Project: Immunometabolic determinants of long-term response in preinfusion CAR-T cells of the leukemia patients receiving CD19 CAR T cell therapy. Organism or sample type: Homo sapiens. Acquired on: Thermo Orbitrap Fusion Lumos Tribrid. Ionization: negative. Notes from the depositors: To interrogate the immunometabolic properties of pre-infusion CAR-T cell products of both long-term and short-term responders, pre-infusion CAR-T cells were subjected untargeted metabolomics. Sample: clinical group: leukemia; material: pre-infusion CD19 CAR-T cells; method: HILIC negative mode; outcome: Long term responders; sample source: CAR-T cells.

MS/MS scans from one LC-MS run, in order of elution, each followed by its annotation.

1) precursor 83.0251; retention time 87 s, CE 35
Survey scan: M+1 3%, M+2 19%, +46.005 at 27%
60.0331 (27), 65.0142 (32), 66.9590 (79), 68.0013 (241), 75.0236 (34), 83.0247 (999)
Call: Likely formula C3H4N2O ([M-H]-, ion C3H3N2O-).
Chance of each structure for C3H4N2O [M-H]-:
  0.34 1,3-Dihydroimidazol-2-one, O=c1[nH]cc[nH]1
  0.66 not listed
Peak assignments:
  65.0142 C3HN2- (loss of H2O)
  68.0013 C2N2O-•
  83.0247 C3H3N2O- precursor

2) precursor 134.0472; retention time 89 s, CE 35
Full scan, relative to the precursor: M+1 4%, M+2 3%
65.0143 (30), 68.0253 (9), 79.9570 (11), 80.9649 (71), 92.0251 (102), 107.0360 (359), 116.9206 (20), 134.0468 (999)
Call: Adenine, Nc1nc[nH]c2ncnc1-2; C5H5N5, [M-H]-. No standard was run.
Chance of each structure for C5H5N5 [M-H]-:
  0.93 Adenine, Nc1nc[nH]c2ncnc1-2
  0.07 not listed
Peak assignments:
  65.0143 C3HN2- (loss of C2H3N3)
  92.0251 C4H2N3- (loss of CH2N2)
  107.0360 C4H3N4- (loss of HCN)
  134.0468 C5H4N5- precursor

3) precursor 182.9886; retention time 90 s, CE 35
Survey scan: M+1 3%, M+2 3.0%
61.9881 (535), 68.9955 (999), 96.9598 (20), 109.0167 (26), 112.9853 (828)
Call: Ion formula C3HF6O2-; adduct and structure open.
Peak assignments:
  68.9955 CF3- (loss of C2HF3O2)
  112.9853 C2F3O2- (loss of CHF3)
